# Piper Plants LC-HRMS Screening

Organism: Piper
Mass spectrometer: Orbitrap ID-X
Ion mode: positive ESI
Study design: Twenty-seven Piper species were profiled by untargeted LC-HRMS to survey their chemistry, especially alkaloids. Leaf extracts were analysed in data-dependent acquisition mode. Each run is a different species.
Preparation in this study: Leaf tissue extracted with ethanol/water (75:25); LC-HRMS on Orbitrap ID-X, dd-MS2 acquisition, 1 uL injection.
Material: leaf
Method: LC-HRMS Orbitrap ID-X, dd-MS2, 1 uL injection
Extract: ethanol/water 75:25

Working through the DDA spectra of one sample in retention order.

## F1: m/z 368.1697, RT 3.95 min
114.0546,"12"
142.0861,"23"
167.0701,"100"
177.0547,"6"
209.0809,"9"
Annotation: The ion is C18H26NO7+. Confidence 0.99.
Peak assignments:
209.0809 C11H13O4+
177.0547 C10H9O3+
167.0701 C9H11O3+
142.0861 C7H12NO2+
114.0546 C5H8NO2+

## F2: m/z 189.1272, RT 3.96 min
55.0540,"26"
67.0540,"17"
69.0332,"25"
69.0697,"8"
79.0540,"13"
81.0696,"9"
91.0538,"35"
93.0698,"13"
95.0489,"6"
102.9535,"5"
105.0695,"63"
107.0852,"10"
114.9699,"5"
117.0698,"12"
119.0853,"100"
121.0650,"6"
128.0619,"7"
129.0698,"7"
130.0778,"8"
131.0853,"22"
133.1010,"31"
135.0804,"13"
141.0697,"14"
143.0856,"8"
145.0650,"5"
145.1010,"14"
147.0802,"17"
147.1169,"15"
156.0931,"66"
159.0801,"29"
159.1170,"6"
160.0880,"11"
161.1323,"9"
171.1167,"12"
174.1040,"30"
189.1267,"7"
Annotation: The ion is C13H17O+. Confidence 1.00.
Peak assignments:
189.1267 C13H17O+ precursor
174.1040 C12H14O+•
171.1167 C13H15+
161.1323 C12H17+
160.0880 C11H12O+•
159.1170 C12H15+
159.0801 C11H11O+
156.0931 C12H12+•
147.1169 C11H15+
147.0802 C10H11O+
145.1010 C11H13+
145.0650 C10H9O+
143.0856 C11H11+
141.0697 C11H9+
135.0804 C9H11O+
133.1010 C10H13+
131.0853 C10H11+
129.0698 C10H9+
121.0650 C8H9O+
119.0853 C9H11+
117.0698 C9H9+
107.0852 C8H11+
105.0695 C8H9+
95.0489 C6H7O+
93.0698 C7H9+
91.0538 C7H7+
81.0696 C6H9+
79.0540 C6H7+
69.0697 C5H9+
69.0332 C4H5O+
67.0540 C5H7+
55.0540 C4H7+

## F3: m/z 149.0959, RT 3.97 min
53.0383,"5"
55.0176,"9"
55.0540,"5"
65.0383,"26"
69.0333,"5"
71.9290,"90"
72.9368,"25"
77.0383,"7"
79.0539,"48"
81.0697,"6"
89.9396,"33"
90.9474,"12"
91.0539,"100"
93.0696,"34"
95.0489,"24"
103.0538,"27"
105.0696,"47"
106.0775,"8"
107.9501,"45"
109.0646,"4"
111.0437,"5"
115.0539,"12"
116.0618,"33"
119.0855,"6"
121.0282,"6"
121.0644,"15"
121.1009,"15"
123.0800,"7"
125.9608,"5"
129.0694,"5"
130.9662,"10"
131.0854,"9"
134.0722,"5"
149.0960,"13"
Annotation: The ion is C10H13O+. Confidence 0.94.
Peak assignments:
149.0960 C10H13O+ precursor
131.0854 C10H11+
123.0800 C8H11O+
121.1009 C9H13+
121.0644 C8H9O+
119.0855 C9H11+
116.0618 C9H8+•
115.0539 C9H7+
109.0646 C7H9O+
105.0696 C8H9+
103.0538 C8H7+
95.0489 C6H7O+
93.0696 C7H9+
91.0539 C7H7+
81.0697 C6H9+
79.0539 C6H7+
77.0383 C6H5+
69.0333 C4H5O+
65.0383 C5H5+
55.0540 C4H7+
55.0176 C3H3O+
53.0383 C4H5+

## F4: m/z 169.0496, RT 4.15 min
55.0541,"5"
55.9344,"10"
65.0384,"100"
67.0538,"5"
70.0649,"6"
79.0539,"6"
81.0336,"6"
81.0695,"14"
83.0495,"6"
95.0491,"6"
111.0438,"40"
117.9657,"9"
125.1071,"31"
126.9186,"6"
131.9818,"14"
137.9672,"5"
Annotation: Likely formula C8H8O4 ([M+H]+, ion C8H9O4+). Confidence 0.90.
Peak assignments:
111.0438 C6H7O2+
95.0491 C6H7O+
83.0495 C5H7O+
81.0695 C6H9+
81.0336 C5H5O+
79.0539 C6H7+
67.0538 C5H7+
65.0384 C5H5+
55.0541 C4H7+

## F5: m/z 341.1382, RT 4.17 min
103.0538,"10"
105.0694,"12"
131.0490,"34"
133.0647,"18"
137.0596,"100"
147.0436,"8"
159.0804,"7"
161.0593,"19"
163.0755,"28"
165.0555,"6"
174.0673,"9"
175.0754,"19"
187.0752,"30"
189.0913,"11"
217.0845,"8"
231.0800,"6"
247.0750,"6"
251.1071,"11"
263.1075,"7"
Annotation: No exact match. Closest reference: Secoisolariciresinol, COc1cc(CC(CO)C(CO)Cc2ccc(O)c(OC)c2)ccc1O ([M+H-2H2O]+ 327.1591), shifted by +13.9793 (+O -H2). That gives C20H21O5+. The formula is firmer than the structure.
Peak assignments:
231.0800 C17H11O+
189.0913 C12H13O2+
187.0752 C12H11O2+
175.0754 C11H11O2+
163.0755 C10H11O2+
161.0593 C10H9O2+
147.0436 C9H7O2+
137.0596 C8H9O2+
133.0647 C9H9O+
131.0490 C9H7O+
105.0694 C8H9+
103.0538 C8H7+

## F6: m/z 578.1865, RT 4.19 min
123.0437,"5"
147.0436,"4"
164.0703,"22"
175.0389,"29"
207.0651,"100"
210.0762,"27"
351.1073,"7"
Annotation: Likely formula C27H31NO13 ([M+H]+, ion C27H32NO13+). Likely class: Organooxygen compounds. Confidence 0.97.
Peak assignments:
351.1073 C17H19O8+
210.0762 C10H12NO4+
207.0651 C11H11O4+
175.0389 C10H7O3+
164.0703 C9H10NO2+
147.0436 C9H7O2+
123.0437 C7H7O2+

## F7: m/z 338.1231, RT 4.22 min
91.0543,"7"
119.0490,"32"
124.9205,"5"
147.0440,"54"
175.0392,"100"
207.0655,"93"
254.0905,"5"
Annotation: The ion is C16H20NO7+. Confidence 1.00.
Peak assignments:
207.0655 C11H11O4+
175.0392 C10H7O3+
147.0440 C9H7O2+
119.0490 C8H7O+
91.0543 C7H7+

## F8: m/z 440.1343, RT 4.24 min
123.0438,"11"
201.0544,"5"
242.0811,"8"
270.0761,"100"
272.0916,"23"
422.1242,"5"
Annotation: The ion is C23H22NO8+. Confidence 0.96.
Peak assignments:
422.1242 C23H20NO7+
272.0916 C15H14NO4+
270.0761 C15H12NO4+
242.0811 C14H12NO3+
201.0544 C12H9O3+
123.0438 C7H7O2+
